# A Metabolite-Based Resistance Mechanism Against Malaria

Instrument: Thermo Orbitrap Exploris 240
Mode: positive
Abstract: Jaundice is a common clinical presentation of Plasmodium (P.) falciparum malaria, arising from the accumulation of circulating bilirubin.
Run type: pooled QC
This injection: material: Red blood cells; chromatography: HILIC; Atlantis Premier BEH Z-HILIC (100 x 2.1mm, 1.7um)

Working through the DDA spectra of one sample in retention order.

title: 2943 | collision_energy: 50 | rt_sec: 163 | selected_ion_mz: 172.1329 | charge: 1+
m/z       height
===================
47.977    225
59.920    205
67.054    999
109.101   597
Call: The ion is C9H18NO2+. (p = 0.99).
Peak formulas, by exact mass: m/z 67.054 C5H7+; m/z 109.101 C8H13+ loss of CH5NO2

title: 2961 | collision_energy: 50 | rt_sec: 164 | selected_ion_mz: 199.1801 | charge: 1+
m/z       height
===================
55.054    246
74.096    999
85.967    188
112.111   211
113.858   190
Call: The ion is C11H23N2O+. (p = 0.96).
Peak formulas, by exact mass: m/z 55.054 C4H7+; m/z 74.096 C4H12N+
Chance of each structure for C11H22N2O [M+H]+: 3-cyclohexyl-1,1-diethylurea, CCN(CC)C(=O)NC1CCCCC1, p=19%; N,N-diethyl-2-[[(E)-pent-3-enyl]amino]acetamide, CC=CCCNCC(=O)N(CC)CC, p=4%; something else, p=77%

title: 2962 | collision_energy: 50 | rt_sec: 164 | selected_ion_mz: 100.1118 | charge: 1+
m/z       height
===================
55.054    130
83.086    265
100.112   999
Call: The ion is C6H14N+. (p = 1.00).
Peak formulas, by exact mass: m/z 55.054 C4H7+ loss of C2H7N; m/z 83.086 C6H11+ loss of NH3; m/z 100.112 C6H14N+ (precursor)

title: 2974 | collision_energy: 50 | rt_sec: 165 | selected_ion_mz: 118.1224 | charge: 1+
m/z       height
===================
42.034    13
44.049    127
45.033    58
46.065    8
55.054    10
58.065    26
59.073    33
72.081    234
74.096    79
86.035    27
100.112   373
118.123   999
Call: [M+H]+, C6H15NO, CCN(CC)CCO, N,N-Diethylethanolamine [level 2].
Peak formulas, by exact mass: m/z 44.049 C2H6N+ loss of C4H10O; m/z 45.033 C2H5O+ loss of C4H11N; m/z 72.081 C4H10N+ loss of C2H6O; m/z 74.096 C4H12N+ loss of C2H4O; m/z 100.112 C6H14N+ loss of H2O; m/z 118.123 C6H16NO+ (precursor)

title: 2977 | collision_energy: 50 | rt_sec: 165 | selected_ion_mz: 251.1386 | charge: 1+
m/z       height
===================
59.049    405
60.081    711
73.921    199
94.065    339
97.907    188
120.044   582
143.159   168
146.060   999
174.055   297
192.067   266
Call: The ion is C13H19N2O3+. (p = 0.99).
Peak formulas, by exact mass: m/z 59.049 C3H7O+; m/z 60.081 C3H10N+; m/z 94.065 C6H8N+; m/z 120.044 C7H6NO+; m/z 146.060 C9H8NO+; m/z 174.055 C10H8NO2+ loss of C3H11NO

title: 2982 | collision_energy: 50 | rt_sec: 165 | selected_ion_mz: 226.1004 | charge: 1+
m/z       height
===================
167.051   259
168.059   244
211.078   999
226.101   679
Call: Ion C10H16N3OS+, likely [M+H]+ of C10H15N3OS; structure open. (p = 0.98).
Peak formulas, by exact mass: m/z 167.051 C9H11OS+ loss of CH5N3; m/z 168.059 C7H10N3S+ loss of C3H6O; m/z 211.078 C9H13N3OS+•; m/z 226.101 C10H16N3OS+ (precursor)

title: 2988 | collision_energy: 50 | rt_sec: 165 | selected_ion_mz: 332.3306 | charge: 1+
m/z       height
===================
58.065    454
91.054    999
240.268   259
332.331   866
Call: Benzyl-dimethyl-tetradecylammonium, CCCCCCCCCCCCCC[N+](C)(C)Cc1ccccc1 or a close isomer (C23H42N, [M]+). (p = 0.97).
Peak formulas, by exact mass: m/z 58.065 C3H8N+; m/z 91.054 C7H7+; m/z 240.268 C16H34N+ loss of C7H8; m/z 332.331 C23H42N+ (precursor)
Chance of each structure for C23H42N [M]+: Benzyl-dimethyl-tetradecylammonium, CCCCCCCCCCCCCC[N+](C)(C)Cc1ccccc1, p=97%; something else, p=3%

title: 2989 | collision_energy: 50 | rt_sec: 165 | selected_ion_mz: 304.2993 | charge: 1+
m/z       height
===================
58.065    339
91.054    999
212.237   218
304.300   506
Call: The ion is C21H38N+. (p = 1.00).
Peak formulas, by exact mass: m/z 58.065 C3H8N+; m/z 91.054 C7H7+; m/z 212.237 C14H30N+ loss of C7H8; m/z 304.300 C21H38N+ (precursor)

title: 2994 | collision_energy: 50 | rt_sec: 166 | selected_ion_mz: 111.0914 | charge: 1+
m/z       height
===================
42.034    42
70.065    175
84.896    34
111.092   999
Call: The ion is C6H11N2+. (p = 0.99).
Peak formulas, by exact mass: m/z 42.034 C2H4N+ loss of C4H7N; m/z 70.065 C4H8N+ loss of C2H3N; m/z 111.092 C6H11N2+ (precursor)

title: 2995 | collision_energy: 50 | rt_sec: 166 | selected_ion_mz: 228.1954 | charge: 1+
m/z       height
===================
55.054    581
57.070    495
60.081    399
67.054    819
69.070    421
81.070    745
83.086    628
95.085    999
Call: The ion is C13H26NO2+. (p = 1.00).
Peak formulas, by exact mass: m/z 55.054 C4H7+; m/z 57.070 C4H9+; m/z 60.081 C3H10N+; m/z 67.054 C5H7+; m/z 69.070 C5H9+; m/z 81.070 C6H9+; m/z 83.086 C6H11+; m/z 95.085 C7H11+

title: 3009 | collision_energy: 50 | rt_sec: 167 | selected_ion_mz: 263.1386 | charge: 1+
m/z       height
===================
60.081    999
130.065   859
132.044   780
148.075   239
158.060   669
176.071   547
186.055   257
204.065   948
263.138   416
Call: The ion is C14H19N2O3+. (p = 1.00).
Peak formulas, by exact mass: m/z 60.081 C3H10N+; m/z 130.065 C9H8N+; m/z 132.044 C8H6NO+; m/z 148.075 C9H10NO+; m/z 158.060 C10H8NO+; m/z 176.071 C10H10NO2+ loss of C4H9NO; m/z 186.055 C11H8NO2+ loss of C3H11NO; m/z 204.065 C11H10NO3+ loss of C3H9N; m/z 263.138 C14H19N2O3+ (precursor)

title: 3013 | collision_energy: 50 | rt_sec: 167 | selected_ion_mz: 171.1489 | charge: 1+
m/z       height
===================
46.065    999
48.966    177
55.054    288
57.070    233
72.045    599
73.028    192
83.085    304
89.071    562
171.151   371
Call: 3-Cyclohexyl-1,1-dimethylurea, CN(C)C(=O)NC1CCCCC1; C9H18N2O, [M+H]+. No standard was run. Class: Organic carbonic acids and derivatives. (p = 0.91).
Peak formulas, by exact mass: m/z 46.065 C2H8N+; m/z 55.054 C4H7+; m/z 57.070 C4H9+; m/z 72.045 C3H6NO+ loss of C6H13N; m/z 83.085 C6H11+ loss of C3H8N2O; m/z 89.071 C3H9N2O+ loss of C6H10; m/z 171.151 C9H19N2O+ (precursor)
Chance of each structure for C9H18N2O [M+H]+: 3-Cyclohexyl-1,1-dimethylurea, CN(C)C(=O)NC1CCCCC1, p=91%; something else, p=9%

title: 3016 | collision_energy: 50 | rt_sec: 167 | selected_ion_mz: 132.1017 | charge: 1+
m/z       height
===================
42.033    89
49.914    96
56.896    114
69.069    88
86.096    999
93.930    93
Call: Ion C6H14NO2+, likely [M+H]+ of C6H13NO2; structure open. (p = 0.97).
Peak formulas, by exact mass: m/z 42.033 C2H4N+ loss of C4H10O2; m/z 69.069 C5H9+ loss of CH5NO2; m/z 86.096 C5H12N+ loss of CH2O2
Chance of each structure for C6H13NO2 [M+H]+: Leucine, CC(C)CC(N)C(=O)O, p=34%; something else, p=66%

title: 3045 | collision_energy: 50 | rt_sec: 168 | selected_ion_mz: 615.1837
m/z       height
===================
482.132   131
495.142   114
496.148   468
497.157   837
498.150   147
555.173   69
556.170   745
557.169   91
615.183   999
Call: Unknown.

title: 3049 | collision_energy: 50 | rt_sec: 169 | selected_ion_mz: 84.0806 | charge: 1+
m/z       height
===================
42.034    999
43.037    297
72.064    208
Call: The ion is C5H10N+. Possibly formed in the source. (p = 1.00).
Peak formulas, by exact mass: m/z 42.034 C2H4N+ loss of C3H6

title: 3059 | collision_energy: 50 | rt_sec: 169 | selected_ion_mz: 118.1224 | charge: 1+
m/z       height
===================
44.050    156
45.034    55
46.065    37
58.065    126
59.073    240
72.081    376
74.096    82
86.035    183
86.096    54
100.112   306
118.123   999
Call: [M+H]+ of C6H15NO. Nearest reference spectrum N,N-Diethylethanolamine, OCCN(CC)CC; the fit is partial, so an isomer is as likely.
Peak formulas, by exact mass: m/z 44.050 C2H6N+ loss of C4H10O; m/z 45.034 C2H5O+ loss of C4H11N; m/z 46.065 C2H8N+ loss of C4H8O; m/z 58.065 C3H8N+ loss of C3H8O; m/z 72.081 C4H10N+ loss of C2H6O; m/z 74.096 C4H12N+ loss of C2H4O; m/z 100.112 C6H14N+ loss of H2O; m/z 118.123 C6H16NO+ (precursor)

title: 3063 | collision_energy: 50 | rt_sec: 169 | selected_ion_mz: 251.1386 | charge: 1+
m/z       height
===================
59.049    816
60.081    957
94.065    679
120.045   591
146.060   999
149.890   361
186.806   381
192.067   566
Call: The ion is C13H19N2O3+. (p = 0.99).
Peak formulas, by exact mass: m/z 59.049 C3H7O+; m/z 60.081 C3H10N+; m/z 94.065 C6H8N+; m/z 120.045 C7H6NO+; m/z 146.060 C9H8NO+

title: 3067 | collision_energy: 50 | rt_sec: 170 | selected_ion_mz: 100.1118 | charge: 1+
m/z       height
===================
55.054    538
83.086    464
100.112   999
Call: The ion is C6H14N+. (p = 1.00).
Peak formulas, by exact mass: m/z 55.054 C4H7+ loss of C2H7N; m/z 83.086 C6H11+ loss of NH3; m/z 100.112 C6H14N+ (precursor)

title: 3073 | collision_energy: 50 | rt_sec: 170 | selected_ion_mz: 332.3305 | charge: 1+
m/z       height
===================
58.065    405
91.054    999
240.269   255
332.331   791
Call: Benzyl-dimethyl-tetradecylammonium, CCCCCCCCCCCCCC[N+](C)(C)Cc1ccccc1 or a close isomer (C23H42N, [M]+). (p = 0.97).
Peak formulas, by exact mass: m/z 58.065 C3H8N+; m/z 91.054 C7H7+; m/z 240.269 C16H34N+ loss of C7H8; m/z 332.331 C23H42N+ (precursor)
Chance of each structure for C23H42N [M]+: Benzyl-dimethyl-tetradecylammonium, CCCCCCCCCCCCCC[N+](C)(C)Cc1ccccc1, p=97%; something else, p=3%

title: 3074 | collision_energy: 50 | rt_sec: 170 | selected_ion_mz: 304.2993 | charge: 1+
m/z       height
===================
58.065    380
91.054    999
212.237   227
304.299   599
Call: Benzododecinium, CCCCCCCCCCCC[N+](C)(C)Cc1ccccc1 or a close isomer (C21H38N, [M]+). (p = 0.97).
Peak formulas, by exact mass: m/z 58.065 C3H8N+; m/z 91.054 C7H7+; m/z 212.237 C14H30N+ loss of C7H8; m/z 304.299 C21H38N+ (precursor)
Chance of each structure for C21H38N [M]+: Benzododecinium, CCCCCCCCCCCC[N+](C)(C)Cc1ccccc1, p=97%; something else, p=3%

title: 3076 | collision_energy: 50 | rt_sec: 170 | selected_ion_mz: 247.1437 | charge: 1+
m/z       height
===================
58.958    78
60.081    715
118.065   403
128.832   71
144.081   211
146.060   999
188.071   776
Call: Hypaphorine, C14H18N2O2, [M+H]+, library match (level 2). SMILES C[N+](C)(C)C(Cc1c[nH]c2ccccc12)C(=O)[O-] No standard was run, so an isomer is possible.
Peak formulas, by exact mass: m/z 60.081 C3H10N+ protonated trimethylamine; m/z 118.065 C8H8N+; m/z 144.081 C10H10N+; m/z 146.060 C9H8NO+; m/z 188.071 C11H10NO2+ loss of C3H9N

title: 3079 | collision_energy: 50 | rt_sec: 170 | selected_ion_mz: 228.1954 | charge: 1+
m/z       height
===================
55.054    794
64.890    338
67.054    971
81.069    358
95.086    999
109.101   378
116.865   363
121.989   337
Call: The ion is C13H26NO2+. (p = 1.00).
Peak formulas, by exact mass: m/z 55.054 C4H7+; m/z 67.054 C5H7+; m/z 81.069 C6H9+; m/z 95.086 C7H11+; m/z 109.101 C8H13+

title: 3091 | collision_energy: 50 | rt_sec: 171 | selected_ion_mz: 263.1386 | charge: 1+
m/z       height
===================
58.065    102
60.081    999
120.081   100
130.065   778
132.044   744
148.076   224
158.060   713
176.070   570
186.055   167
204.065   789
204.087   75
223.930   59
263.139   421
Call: The ion is C14H19N2O3+. (p = 1.00).
Peak formulas, by exact mass: m/z 58.065 C3H8N+; m/z 60.081 C3H10N+; m/z 120.081 C8H10N+; m/z 130.065 C9H8N+; m/z 132.044 C8H6NO+; m/z 148.076 C9H10NO+; m/z 158.060 C10H8NO+; m/z 176.070 C10H10NO2+ loss of C4H9NO; m/z 186.055 C11H8NO2+ loss of C3H11NO; m/z 204.065 C11H10NO3+ loss of C3H9N; m/z 263.139 C14H19N2O3+ (precursor)

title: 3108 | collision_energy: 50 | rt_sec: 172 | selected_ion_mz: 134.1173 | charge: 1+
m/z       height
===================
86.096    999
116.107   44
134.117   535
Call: The ion is C6H16NO2+. (p = 1.00).
Peak formulas, by exact mass: m/z 86.096 C5H12N+ loss of CH4O2; m/z 116.107 C6H14NO+ loss of H2O; m/z 134.117 C6H16NO2+ (precursor)

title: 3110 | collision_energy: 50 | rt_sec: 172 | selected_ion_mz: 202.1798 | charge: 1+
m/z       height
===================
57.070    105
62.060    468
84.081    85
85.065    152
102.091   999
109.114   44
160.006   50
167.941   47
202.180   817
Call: [M+H]+, C11H23NO2, CC1(C)CC(O)CC(C)(C)N1CCO, 4-Hydroxy-1-(2-hydroxyethyl)-2,2,6,6-tetramethylpiperidine [level 2].
Peak formulas, by exact mass: m/z 57.070 C4H9+; m/z 62.060 C2H8NO+; m/z 84.081 C5H10N+ tetrahydropyridinium (piperidine type); m/z 85.065 C5H9O+; m/z 102.091 C5H12NO+; m/z 202.180 C11H24NO2+ (precursor)

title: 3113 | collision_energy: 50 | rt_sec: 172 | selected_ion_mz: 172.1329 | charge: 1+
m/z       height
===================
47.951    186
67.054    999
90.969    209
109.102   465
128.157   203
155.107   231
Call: The ion is C9H18NO2+. (p = 1.00).
Peak formulas, by exact mass: m/z 67.054 C5H7+; m/z 109.102 C8H13+ loss of CH5NO2; m/z 155.107 C9H15O2+ loss of NH3

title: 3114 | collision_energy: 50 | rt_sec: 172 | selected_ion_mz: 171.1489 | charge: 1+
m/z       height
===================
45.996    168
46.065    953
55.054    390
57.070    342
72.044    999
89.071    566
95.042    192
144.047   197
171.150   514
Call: Ion C9H19N2O+, likely [M+H]+ of C9H18N2O; structure open. (p = 0.96).
Peak formulas, by exact mass: m/z 46.065 C2H8N+; m/z 55.054 C4H7+; m/z 57.070 C4H9+; m/z 72.044 C3H6NO+ loss of C6H13N; m/z 89.071 C3H9N2O+ loss of C6H10; m/z 171.150 C9H19N2O+ (precursor)
Chance of each structure for C9H18N2O [M+H]+: 3-Cyclohexyl-1,1-dimethylurea, CN(C)C(=O)NC1CCCCC1, p=19%; something else, p=81%

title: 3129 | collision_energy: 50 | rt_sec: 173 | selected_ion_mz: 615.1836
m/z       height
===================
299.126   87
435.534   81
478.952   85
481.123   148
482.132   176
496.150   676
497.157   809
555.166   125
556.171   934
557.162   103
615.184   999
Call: Not annotated.

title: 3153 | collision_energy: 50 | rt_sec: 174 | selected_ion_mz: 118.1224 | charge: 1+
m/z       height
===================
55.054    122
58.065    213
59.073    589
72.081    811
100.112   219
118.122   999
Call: The ion is C6H16NO+. (p = 1.00).
Peak formulas, by exact mass: m/z 55.054 C4H7+ loss of C2H9NO; m/z 58.065 C3H8N+ loss of C3H8O; m/z 72.081 C4H10N+ loss of C2H6O; m/z 100.112 C6H14N+ loss of H2O; m/z 118.122 C6H16NO+ (precursor)
Chance of each structure for C6H16NO [M]+: 2-methylcholine, CC(O)C[N+](C)(C)C, p=10%; something else, p=90%

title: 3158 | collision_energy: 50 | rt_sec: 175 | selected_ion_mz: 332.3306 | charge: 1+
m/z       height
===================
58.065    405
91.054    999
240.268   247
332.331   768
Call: Benzyl-dimethyl-tetradecylammonium, CCCCCCCCCCCCCC[N+](C)(C)Cc1ccccc1 or a close isomer (C23H42N, [M]+). (p = 0.97).
Peak formulas, by exact mass: m/z 58.065 C3H8N+; m/z 91.054 C7H7+; m/z 240.268 C16H34N+ loss of C7H8; m/z 332.331 C23H42N+ (precursor)
Chance of each structure for C23H42N [M]+: Benzyl-dimethyl-tetradecylammonium, CCCCCCCCCCCCCC[N+](C)(C)Cc1ccccc1, p=97%; something else, p=3%
